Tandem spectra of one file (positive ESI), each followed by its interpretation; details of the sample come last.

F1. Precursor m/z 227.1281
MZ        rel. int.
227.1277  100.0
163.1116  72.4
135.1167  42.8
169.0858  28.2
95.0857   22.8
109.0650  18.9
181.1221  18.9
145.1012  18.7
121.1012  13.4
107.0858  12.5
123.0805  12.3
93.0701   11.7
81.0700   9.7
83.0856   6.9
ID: Ion C12H19O4+, likely [M+H]+ of C12H18O4; structure open. It comes off at 4.9 min.
Peak formulas, by exact mass: 81.0700: C6H9+; 83.0856: C6H11+; 93.0701: C7H9+; 95.0857: C7H11+; 107.0858: C8H11+; 109.0650: C7H9O+; 121.1012: C9H13+; 123.0805: C8H11O+; 135.1167: C10H15+ loss of C2H4O4; 145.1012: C11H13+ loss of CH6O4; 163.1116: C11H15O+ loss of CH2O2 + H2O; 169.0858: C9H13O3+ loss of C3H6O; 181.1221: C11H17O2+ loss of CH2O2; 227.1277: C12H19O4+ (precursor)

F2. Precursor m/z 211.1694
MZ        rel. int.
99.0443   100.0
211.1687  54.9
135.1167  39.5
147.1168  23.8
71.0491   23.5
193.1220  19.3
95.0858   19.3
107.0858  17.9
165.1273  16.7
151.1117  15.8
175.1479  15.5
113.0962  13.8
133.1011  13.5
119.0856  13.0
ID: Ion formula C13H23O2+; adduct and structure open. It comes off at 4.9 min.
Peak formulas, by exact mass: 71.0491: C4H7O+; 95.0858: C7H11+; 99.0443: C5H7O2+; 107.0858: C8H11+; 113.0962: C7H13O+ loss of C6H10O; 133.1011: C10H13+ loss of C3H10O2; 135.1167: C10H15+ loss of C3H8O2; 147.1168: C11H15+ loss of C2H8O2; 151.1117: C10H15O+ loss of C3H8O; 165.1273: C11H17O+ loss of C2H6O; 175.1479: C13H19+ loss of 2 H2O; 211.1687: C13H23O2+ (precursor)

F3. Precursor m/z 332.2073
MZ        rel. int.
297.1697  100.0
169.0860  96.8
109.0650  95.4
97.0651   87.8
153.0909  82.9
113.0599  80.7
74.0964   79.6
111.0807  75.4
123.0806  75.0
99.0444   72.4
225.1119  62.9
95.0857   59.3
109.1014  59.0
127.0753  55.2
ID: Best ion formula, uncertain: C16H30NO6+. It comes off at 4.9 min.
Peak formulas, by exact mass: 95.0857: C7H11+; 97.0651: C6H9O+; 99.0444: C5H7O2+; 109.0650: C7H9O+; 109.1014: C8H13+; 111.0807: C7H11O+; 113.0599: C6H9O2+; 123.0806: C8H11O+; 127.0753: C7H11O2+; 153.0909: C9H13O2+; 169.0860: C9H13O3+; 297.1697: C16H25O5+ loss of H2O + NH3

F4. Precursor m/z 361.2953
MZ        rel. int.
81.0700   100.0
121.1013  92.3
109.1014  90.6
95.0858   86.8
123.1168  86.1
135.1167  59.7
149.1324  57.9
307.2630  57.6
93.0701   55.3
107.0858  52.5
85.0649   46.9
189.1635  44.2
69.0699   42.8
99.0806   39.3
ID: Ion C20H41O5+, likely [M+H]+ of C20H40O5; structure open. It comes off at 4.9 min.
Peak formulas, by exact mass: 69.0699: C5H9+; 81.0700: C6H9+; 85.0649: C5H9O+; 93.0701: C7H9+; 95.0858: C7H11+; 99.0806: C6H11O+; 107.0858: C8H11+; 109.1014: C8H13+; 121.1013: C9H13+; 123.1168: C9H15+; 135.1167: C10H15+; 149.1324: C11H17+; 189.1635: C14H21+; 307.2630: C20H35O2+ loss of 3 H2O

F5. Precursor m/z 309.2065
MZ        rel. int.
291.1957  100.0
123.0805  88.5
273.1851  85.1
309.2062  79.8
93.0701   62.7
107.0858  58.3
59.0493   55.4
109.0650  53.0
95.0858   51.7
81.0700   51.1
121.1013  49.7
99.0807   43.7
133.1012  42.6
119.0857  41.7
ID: Ion formula C18H29O4+; adduct and structure open. It comes off at 4.9 min.
Peak formulas, by exact mass: 59.0493: C3H7O+; 81.0700: C6H9+; 93.0701: C7H9+; 95.0858: C7H11+; 99.0807: C6H11O+; 107.0858: C8H11+; 109.0650: C7H9O+; 119.0857: C9H11+; 121.1013: C9H13+; 123.0805: C8H11O+; 133.1012: C10H13+; 273.1851: C18H25O2+ loss of 2 H2O; 291.1957: C18H27O3+ loss of H2O; 309.2062: C18H29O4+ (precursor)

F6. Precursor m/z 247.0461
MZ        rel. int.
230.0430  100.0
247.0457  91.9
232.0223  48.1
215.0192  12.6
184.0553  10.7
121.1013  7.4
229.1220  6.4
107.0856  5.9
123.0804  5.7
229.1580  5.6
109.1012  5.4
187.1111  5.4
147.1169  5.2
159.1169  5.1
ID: Ion C10H15O3S2+, likely [M+H]+ of C10H14O3S2; structure open. It comes off at 4.9 min.
Peak formulas, by exact mass: 107.0856: C8H11+; 109.1012: C8H13+; 121.1013: C9H13+; 123.0804: C8H11O+; 184.0553: C9H12O2S+•; 215.0192: C9H11O2S2+ loss of CH4O; 230.0430: C10H14O2S2+•; 232.0223: C9H12O3S2+•; 247.0457: C10H15O3S2+ (precursor)

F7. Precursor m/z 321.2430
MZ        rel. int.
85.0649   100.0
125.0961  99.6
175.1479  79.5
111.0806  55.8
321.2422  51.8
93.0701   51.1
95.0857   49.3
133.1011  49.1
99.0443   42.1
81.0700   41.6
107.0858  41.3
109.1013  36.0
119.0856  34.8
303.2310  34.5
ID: Ion formula C20H33O3+; adduct and structure open. It comes off at 4.9 min.
Peak formulas, by exact mass: 81.0700: C6H9+; 85.0649: C5H9O+; 93.0701: C7H9+; 95.0857: C7H11+; 99.0443: C5H7O2+; 107.0858: C8H11+; 109.1013: C8H13+; 111.0806: C7H11O+; 119.0856: C9H11+; 125.0961: C8H13O+; 133.1011: C10H13+; 175.1479: C13H19+; 303.2310: C20H31O2+ loss of H2O; 321.2422: C20H33O3+ (precursor)

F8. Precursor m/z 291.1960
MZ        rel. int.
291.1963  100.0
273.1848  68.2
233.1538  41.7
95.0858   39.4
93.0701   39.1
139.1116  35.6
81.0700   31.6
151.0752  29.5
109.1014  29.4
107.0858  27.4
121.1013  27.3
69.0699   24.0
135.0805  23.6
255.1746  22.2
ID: Ion formula C18H27O3+; adduct and structure open. It comes off at 5.0 min.
Peak formulas, by exact mass: 69.0699: C5H9+; 81.0700: C6H9+; 93.0701: C7H9+; 95.0858: C7H11+; 107.0858: C8H11+; 109.1014: C8H13+; 121.1013: C9H13+; 135.0805: C9H11O+; 139.1116: C9H15O+; 151.0752: C9H11O2+; 233.1538: C15H21O2+ loss of C3H6O; 255.1746: C18H23O+ loss of 2 H2O; 273.1848: C18H25O2+ loss of H2O; 291.1963: C18H27O3+ (precursor)

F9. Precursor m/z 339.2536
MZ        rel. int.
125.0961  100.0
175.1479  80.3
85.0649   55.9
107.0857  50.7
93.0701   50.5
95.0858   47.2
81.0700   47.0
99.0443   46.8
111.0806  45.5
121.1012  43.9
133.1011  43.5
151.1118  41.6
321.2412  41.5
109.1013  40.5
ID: Ion formula C20H35O4+; adduct and structure open. It comes off at 5.0 min.
Peak formulas, by exact mass: 81.0700: C6H9+; 85.0649: C5H9O+; 93.0701: C7H9+; 95.0858: C7H11+; 99.0443: C5H7O2+; 107.0857: C8H11+; 109.1013: C8H13+; 111.0806: C7H11O+; 121.1012: C9H13+; 125.0961: C8H13O+; 133.1011: C10H13+; 151.1118: C10H15O+; 175.1479: C13H19+; 321.2412: C20H33O3+ loss of H2O

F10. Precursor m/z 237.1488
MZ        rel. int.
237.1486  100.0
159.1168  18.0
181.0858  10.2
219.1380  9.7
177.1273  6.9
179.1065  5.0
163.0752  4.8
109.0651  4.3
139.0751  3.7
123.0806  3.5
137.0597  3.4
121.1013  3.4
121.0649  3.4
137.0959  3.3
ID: Ion C14H21O3+, likely [M+H]+ of C14H20O3; structure open. It comes off at 5.0 min.
Peak formulas, by exact mass: 109.0651: C7H9O+; 121.0649: C8H9O+; 121.1013: C9H13+; 123.0806: C8H11O+; 137.0597: C8H9O2+; 137.0959: C9H13O+; 139.0751: C8H11O2+ loss of C6H10O; 159.1168: C12H15+ loss of C2H6O3; 163.0752: C10H11O2+ loss of C4H10O; 177.1273: C12H17O+ loss of C2H4O2; 179.1065: C11H15O2+ loss of C3H6O; 181.0858: C10H13O3+ loss of C4H8; 219.1380: C14H19O2+ loss of H2O; 237.1486: C14H21O3+ (precursor)

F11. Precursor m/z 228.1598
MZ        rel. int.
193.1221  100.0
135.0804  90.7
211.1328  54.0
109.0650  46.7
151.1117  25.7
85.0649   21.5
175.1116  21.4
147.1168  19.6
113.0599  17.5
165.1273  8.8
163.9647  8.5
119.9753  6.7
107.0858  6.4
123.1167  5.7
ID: Ion formula C12H22NO3+; adduct and structure open. It comes off at 5.0 min.
Peak formulas, by exact mass: 85.0649: C5H9O+; 107.0858: C8H11+; 109.0650: C7H9O+; 113.0599: C6H9O2+; 123.1167: C9H15+; 135.0804: C9H11O+ loss of C3H11NO2; 147.1168: C11H15+ loss of CH7NO3; 151.1117: C10H15O+ loss of C2H7NO2; 165.1273: C11H17O+ loss of CH5NO2; 175.1116: C12H15O+ loss of 2 H2O + NH3; 193.1221: C12H17O2+ loss of H2O + NH3; 211.1328: C12H19O3+ loss of NH3

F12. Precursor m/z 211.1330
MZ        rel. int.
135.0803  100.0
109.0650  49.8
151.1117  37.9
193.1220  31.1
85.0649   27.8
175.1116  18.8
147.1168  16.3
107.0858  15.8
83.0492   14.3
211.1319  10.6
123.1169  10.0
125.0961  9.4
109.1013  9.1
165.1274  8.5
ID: Ion formula C12H19O3+; adduct and structure open. May be an in-source fragment of F11. It comes off at 5.0 min.
Peak formulas, by exact mass: 83.0492: C5H7O+; 85.0649: C5H9O+; 107.0858: C8H11+; 109.0650: C7H9O+; 109.1013: C8H13+; 123.1169: C9H15+ loss of C3H4O3; 125.0961: C8H13O+ loss of C4H6O2; 135.0803: C9H11O+ loss of C3H8O2; 147.1168: C11H15+ loss of CH2O2 + H2O; 151.1117: C10H15O+ loss of C2H4O2; 165.1274: C11H17O+ loss of CH2O2; 175.1116: C12H15O+ loss of 2 H2O; 193.1220: C12H17O2+ loss of H2O; 211.1319: C12H19O3+ (precursor)

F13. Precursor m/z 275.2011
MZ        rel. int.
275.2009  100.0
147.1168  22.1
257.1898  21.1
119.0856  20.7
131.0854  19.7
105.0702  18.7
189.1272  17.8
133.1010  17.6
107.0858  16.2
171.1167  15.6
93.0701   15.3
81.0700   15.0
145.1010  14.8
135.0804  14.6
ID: Ion formula C18H27O2+; adduct and structure open. It comes off at 5.0 min.
Peak formulas, by exact mass: 81.0700: C6H9+; 93.0701: C7H9+; 105.0702: C8H9+; 107.0858: C8H11+; 119.0856: C9H11+; 131.0854: C10H11+; 133.1010: C10H13+; 135.0804: C9H11O+; 145.1010: C11H13+; 147.1168: C11H15+; 171.1167: C13H15+; 189.1272: C13H17O+ loss of C5H10O; 257.1898: C18H25O+ loss of H2O; 275.2009: C18H27O2+ (precursor)

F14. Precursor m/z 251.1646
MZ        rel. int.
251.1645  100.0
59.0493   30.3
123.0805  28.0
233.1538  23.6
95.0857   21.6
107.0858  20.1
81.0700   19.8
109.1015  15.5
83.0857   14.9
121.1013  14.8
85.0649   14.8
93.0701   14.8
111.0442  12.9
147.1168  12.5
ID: Ion formula C15H23O3+; adduct and structure open. It comes off at 5.0 min.
Peak formulas, by exact mass: 59.0493: C3H7O+; 81.0700: C6H9+; 83.0857: C6H11+; 85.0649: C5H9O+; 93.0701: C7H9+; 95.0857: C7H11+; 107.0858: C8H11+; 109.1015: C8H13+; 111.0442: C6H7O2+; 121.1013: C9H13+; 123.0805: C8H11O+; 147.1168: C11H15+; 233.1538: C15H21O2+ loss of H2O; 251.1645: C15H23O3+ (precursor)

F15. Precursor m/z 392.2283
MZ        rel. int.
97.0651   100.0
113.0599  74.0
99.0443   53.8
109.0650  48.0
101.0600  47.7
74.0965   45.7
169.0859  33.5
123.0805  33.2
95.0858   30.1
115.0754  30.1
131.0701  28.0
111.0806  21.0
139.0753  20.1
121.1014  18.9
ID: Ion formula C18H34NO8+; adduct and structure open. It comes off at 5.0 min.
Peak formulas, by exact mass: 95.0858: C7H11+; 97.0651: C6H9O+; 99.0443: C5H7O2+; 101.0600: C5H9O2+; 109.0650: C7H9O+; 111.0806: C7H11O+; 113.0599: C6H9O2+; 115.0754: C6H11O2+; 121.1014: C9H13+; 123.0805: C8H11O+; 131.0701: C6H11O3+; 139.0753: C8H11O2+; 169.0859: C9H13O3+

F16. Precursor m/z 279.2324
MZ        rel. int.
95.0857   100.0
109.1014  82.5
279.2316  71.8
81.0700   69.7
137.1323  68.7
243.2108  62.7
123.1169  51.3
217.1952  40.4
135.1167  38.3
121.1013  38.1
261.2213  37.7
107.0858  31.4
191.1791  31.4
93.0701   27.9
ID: C18H30O2, [M+H]+: FA 18:3 or an isomer (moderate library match). It comes off at 5.0 min.
Peak formulas, by exact mass: 81.0700: C6H9+; 93.0701: C7H9+; 95.0857: C7H11+; 107.0858: C8H11+; 109.1014: C8H13+; 121.1013: C9H13+; 123.1169: C9H15+; 135.1167: C10H15+; 137.1323: C10H17+; 243.2108: C18H27+ loss of 2 H2O; 261.2213: C18H29O+ loss of H2O; 279.2316: C18H31O2+ (precursor)

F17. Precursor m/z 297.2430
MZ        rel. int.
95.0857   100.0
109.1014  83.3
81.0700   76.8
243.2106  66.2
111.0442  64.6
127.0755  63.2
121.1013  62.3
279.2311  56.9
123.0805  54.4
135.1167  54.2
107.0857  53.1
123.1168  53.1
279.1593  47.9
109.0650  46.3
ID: Ion formula C18H33O3+; adduct and structure open. It comes off at 5.0 min.
Peak formulas, by exact mass: 81.0700: C6H9+; 95.0857: C7H11+; 107.0857: C8H11+; 109.0650: C7H9O+; 109.1014: C8H13+; 111.0442: C6H7O2+; 121.1013: C9H13+; 123.0805: C8H11O+; 123.1168: C9H15+; 127.0755: C7H11O2+; 135.1167: C10H15+; 243.2106: C18H27+ loss of 3 H2O; 279.2311: C18H31O2+ loss of H2O

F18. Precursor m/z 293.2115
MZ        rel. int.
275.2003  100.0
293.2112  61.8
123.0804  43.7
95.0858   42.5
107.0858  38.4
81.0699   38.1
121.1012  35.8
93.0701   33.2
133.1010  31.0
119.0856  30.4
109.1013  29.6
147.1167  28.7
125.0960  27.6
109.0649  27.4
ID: Ion formula C18H29O3+; adduct and structure open. It comes off at 5.1 min.
Peak formulas, by exact mass: 81.0699: C6H9+; 93.0701: C7H9+; 95.0858: C7H11+; 107.0858: C8H11+; 109.0649: C7H9O+; 109.1013: C8H13+; 119.0856: C9H11+; 121.1012: C9H13+; 123.0804: C8H11O+; 125.0960: C8H13O+; 133.1010: C10H13+; 147.1167: C11H15+; 275.2003: C18H27O2+ loss of H2O; 293.2112: C18H29O3+ (precursor)

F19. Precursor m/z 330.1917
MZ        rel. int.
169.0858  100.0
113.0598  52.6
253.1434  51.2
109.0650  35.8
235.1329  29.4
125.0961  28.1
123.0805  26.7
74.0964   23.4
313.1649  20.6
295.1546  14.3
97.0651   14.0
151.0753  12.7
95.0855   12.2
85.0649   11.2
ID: Ion formula C16H28NO6+; adduct and structure open. It comes off at 5.1 min.
Peak formulas, by exact mass: 85.0649: C5H9O+; 95.0855: C7H11+; 97.0651: C6H9O+; 109.0650: C7H9O+; 113.0598: C6H9O2+; 123.0805: C8H11O+; 125.0961: C8H13O+; 151.0753: C9H11O2+; 169.0858: C9H13O3+; 235.1329: C14H19O3+ loss of C2H9NO3; 253.1434: C14H21O4+ loss of C2H7NO2; 295.1546: C16H23O5+ loss of H2O + NH3; 313.1649: C16H25O6+ loss of NH3

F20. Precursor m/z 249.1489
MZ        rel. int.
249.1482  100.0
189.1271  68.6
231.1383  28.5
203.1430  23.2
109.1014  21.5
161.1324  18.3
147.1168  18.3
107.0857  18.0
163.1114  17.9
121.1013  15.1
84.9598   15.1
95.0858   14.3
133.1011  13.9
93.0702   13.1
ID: Ion formula C15H21O3+; adduct and structure open. It comes off at 5.1 min.
Peak formulas, by exact mass: 93.0702: C7H9+; 95.0858: C7H11+; 107.0857: C8H11+; 109.1014: C8H13+; 121.1013: C9H13+; 133.1011: C10H13+; 147.1168: C11H15+; 161.1324: C12H17+ loss of C3H4O3; 163.1114: C11H15O+ loss of C4H6O2; 189.1271: C13H17O+ loss of C2H4O2; 203.1430: C14H19O+ loss of CH2O2; 231.1383: C15H19O2+ loss of H2O; 249.1482: C15H21O3+ (precursor)

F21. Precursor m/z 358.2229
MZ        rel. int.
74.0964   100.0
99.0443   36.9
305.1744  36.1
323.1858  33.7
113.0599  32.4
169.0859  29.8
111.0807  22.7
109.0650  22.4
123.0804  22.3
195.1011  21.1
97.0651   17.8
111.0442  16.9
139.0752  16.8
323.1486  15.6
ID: Ion formula C18H32NO6+; adduct and structure open. It comes off at 5.1 min.
Peak formulas, by exact mass: 97.0651: C6H9O+; 99.0443: C5H7O2+; 109.0650: C7H9O+; 111.0442: C6H7O2+; 111.0807: C7H11O+; 113.0599: C6H9O2+; 123.0804: C8H11O+; 139.0752: C8H11O2+; 169.0859: C9H13O3+; 195.1011: C11H15O3+; 305.1744: C18H25O4+ loss of 2 H2O + NH3; 323.1858: C18H27O5+ loss of H2O + NH3

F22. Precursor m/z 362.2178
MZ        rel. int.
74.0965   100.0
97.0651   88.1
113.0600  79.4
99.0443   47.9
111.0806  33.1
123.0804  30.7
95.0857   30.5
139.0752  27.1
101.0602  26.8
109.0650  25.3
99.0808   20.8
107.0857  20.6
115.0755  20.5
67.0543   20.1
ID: Ion formula C17H32NO7+; adduct and structure open. It comes off at 5.1 min.
Peak formulas, by exact mass: 67.0543: C5H7+; 95.0857: C7H11+; 97.0651: C6H9O+; 99.0443: C5H7O2+; 99.0808: C6H11O+; 101.0602: C5H9O2+; 107.0857: C8H11+; 109.0650: C7H9O+; 111.0806: C7H11O+; 113.0600: C6H9O2+; 115.0755: C6H11O2+; 123.0804: C8H11O+; 139.0752: C8H11O2+

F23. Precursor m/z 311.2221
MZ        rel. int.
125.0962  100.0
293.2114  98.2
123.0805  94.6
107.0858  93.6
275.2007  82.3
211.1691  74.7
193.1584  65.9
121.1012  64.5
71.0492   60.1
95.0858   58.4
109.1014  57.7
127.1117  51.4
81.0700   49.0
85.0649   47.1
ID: Ion formula C18H31O4+; adduct and structure open. It comes off at 5.1 min.
Peak formulas, by exact mass: 71.0492: C4H7O+; 81.0700: C6H9+; 85.0649: C5H9O+; 95.0858: C7H11+; 107.0858: C8H11+; 109.1014: C8H13+; 121.1012: C9H13+; 123.0805: C8H11O+; 125.0962: C8H13O+; 127.1117: C8H15O+; 193.1584: C13H21O+; 211.1691: C13H23O2+; 275.2007: C18H27O2+ loss of 2 H2O; 293.2114: C18H29O3+ loss of H2O

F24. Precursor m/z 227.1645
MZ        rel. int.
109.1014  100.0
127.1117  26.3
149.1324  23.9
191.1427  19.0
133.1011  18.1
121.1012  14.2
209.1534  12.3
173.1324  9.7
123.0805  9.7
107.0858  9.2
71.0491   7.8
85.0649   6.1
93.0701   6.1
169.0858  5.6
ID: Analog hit: 7-methylidene-10-oxo-4-propan-2-ylundec-5-enoic acid | C=C(C=CC(CCC(=O)O)C(C)C)CCC(C)=O | [M+H]+ | delta -26.0157 | -C2H2. That gives C13H22O3 ([M+H]+). The formula is firmer than the structure. It comes off at 5.1 min.
Peak formulas, by exact mass: 71.0491: C4H7O+; 85.0649: C5H9O+; 93.0701: C7H9+; 107.0858: C8H11+; 109.1014: C8H13+; 121.1012: C9H13+; 123.0805: C8H11O+; 127.1117: C8H15O+; 133.1011: C10H13+ loss of C3H10O3; 149.1324: C11H17+ loss of C2H6O3; 173.1324: C13H17+ loss of 3 H2O; 191.1427: C13H19O+ loss of 2 H2O; 209.1534: C13H21O2+ loss of H2O

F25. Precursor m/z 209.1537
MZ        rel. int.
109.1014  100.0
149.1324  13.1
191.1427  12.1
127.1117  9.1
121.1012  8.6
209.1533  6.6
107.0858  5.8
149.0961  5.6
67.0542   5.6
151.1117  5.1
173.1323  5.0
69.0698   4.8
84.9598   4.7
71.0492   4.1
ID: Ion formula C13H21O2+; adduct and structure open. It comes off at 5.1 min.
Peak formulas, by exact mass: 67.0542: C5H7+; 69.0698: C5H9+; 71.0492: C4H7O+; 107.0858: C8H11+; 109.1014: C8H13+; 121.1012: C9H13+ loss of C4H8O2; 127.1117: C8H15O+ loss of C5H6O; 149.0961: C10H13O+ loss of C3H8O; 149.1324: C11H17+ loss of C2H4O2; 151.1117: C10H15O+ loss of C3H6O; 173.1323: C13H17+ loss of 2 H2O; 191.1427: C13H19O+ loss of H2O; 209.1533: C13H21O2+ (precursor)

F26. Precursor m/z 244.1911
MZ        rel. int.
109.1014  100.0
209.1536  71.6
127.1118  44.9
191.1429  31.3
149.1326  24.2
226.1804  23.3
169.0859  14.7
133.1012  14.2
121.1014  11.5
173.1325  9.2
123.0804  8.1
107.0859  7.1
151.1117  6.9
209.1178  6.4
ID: Ion formula C13H26NO3+; adduct and structure open. It comes off at 5.1 min.
Peak formulas, by exact mass: 107.0859: C8H11+; 109.1014: C8H13+; 121.1014: C9H13+; 123.0804: C8H11O+; 127.1118: C8H15O+; 133.1012: C10H13+; 149.1326: C11H17+ loss of C2H9NO3; 151.1117: C10H15O+ loss of C3H11NO2; 173.1325: C13H17+ loss of H9NO3; 191.1429: C13H19O+ loss of 2 H2O + NH3; 209.1536: C13H21O2+ loss of H2O + NH3; 226.1804: C13H24NO2+ loss of H2O

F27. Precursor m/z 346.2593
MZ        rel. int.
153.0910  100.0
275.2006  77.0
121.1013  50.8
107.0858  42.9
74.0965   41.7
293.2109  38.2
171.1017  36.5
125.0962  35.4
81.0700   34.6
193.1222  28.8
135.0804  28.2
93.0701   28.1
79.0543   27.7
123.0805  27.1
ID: Ion formula C18H36NO5+; adduct and structure open. It comes off at 5.1 min.
Peak formulas, by exact mass: 79.0543: C6H7+; 81.0700: C6H9+; 93.0701: C7H9+; 107.0858: C8H11+; 121.1013: C9H13+; 123.0805: C8H11O+; 125.0962: C8H13O+; 135.0804: C9H11O+; 153.0910: C9H13O2+; 171.1017: C9H15O3+; 275.2006: C18H27O2+ loss of H9NO3; 293.2109: C18H29O3+ loss of 2 H2O + NH3

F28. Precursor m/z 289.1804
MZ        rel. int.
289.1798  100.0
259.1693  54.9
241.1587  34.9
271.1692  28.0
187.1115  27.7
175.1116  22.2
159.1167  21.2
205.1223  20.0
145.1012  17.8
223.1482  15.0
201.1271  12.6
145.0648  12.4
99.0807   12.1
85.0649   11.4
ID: Ion formula C18H25O3+; adduct and structure open. It comes off at 5.1 min.
Peak formulas, by exact mass: 85.0649: C5H9O+; 99.0807: C6H11O+; 145.0648: C10H9O+; 145.1012: C11H13+; 159.1167: C12H15+; 175.1116: C12H15O+; 187.1115: C13H15O+; 201.1271: C14H17O+ loss of C4H8O2; 205.1223: C13H17O2+ loss of C5H8O; 223.1482: C17H19+ loss of CH6O3; 241.1587: C17H21O+ loss of CH4O2; 259.1693: C17H23O2+ loss of CH2O; 271.1692: C18H23O2+ loss of H2O; 289.1798: C18H25O3+ (precursor)

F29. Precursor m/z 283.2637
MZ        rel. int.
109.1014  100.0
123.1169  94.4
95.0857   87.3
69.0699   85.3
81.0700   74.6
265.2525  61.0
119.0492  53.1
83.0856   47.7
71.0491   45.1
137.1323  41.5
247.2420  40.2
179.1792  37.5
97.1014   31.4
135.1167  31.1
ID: Ion formula C18H35O2+; adduct and structure open. It comes off at 5.1 min.
Peak formulas, by exact mass: 69.0699: C5H9+; 71.0491: C4H7O+; 81.0700: C6H9+; 83.0856: C6H11+; 95.0857: C7H11+; 97.1014: C7H13+; 109.1014: C8H13+; 123.1169: C9H15+; 135.1167: C10H15+; 137.1323: C10H17+; 179.1792: C13H23+; 247.2420: C18H31+ loss of 2 H2O; 265.2525: C18H33O+ loss of H2O

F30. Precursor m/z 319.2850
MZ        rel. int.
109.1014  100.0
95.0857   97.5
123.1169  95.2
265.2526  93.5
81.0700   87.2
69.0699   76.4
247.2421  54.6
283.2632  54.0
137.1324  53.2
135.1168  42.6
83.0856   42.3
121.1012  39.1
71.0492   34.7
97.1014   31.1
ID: Ion C18H39O4+, likely [M+H]+ of C18H38O4; structure open. It comes off at 5.1 min.
Peak formulas, by exact mass: 69.0699: C5H9+; 71.0492: C4H7O+; 81.0700: C6H9+; 83.0856: C6H11+; 95.0857: C7H11+; 97.1014: C7H13+; 109.1014: C8H13+; 121.1012: C9H13+; 123.1169: C9H15+; 135.1168: C10H15+; 137.1324: C10H17+; 247.2421: C18H31+ loss of H8O4; 265.2526: C18H33O+ loss of 3 H2O; 283.2632: C18H35O2+ loss of 2 H2O

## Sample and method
Organism listed for the study: Cyanobacteria
Instrument: Q Exactive
Study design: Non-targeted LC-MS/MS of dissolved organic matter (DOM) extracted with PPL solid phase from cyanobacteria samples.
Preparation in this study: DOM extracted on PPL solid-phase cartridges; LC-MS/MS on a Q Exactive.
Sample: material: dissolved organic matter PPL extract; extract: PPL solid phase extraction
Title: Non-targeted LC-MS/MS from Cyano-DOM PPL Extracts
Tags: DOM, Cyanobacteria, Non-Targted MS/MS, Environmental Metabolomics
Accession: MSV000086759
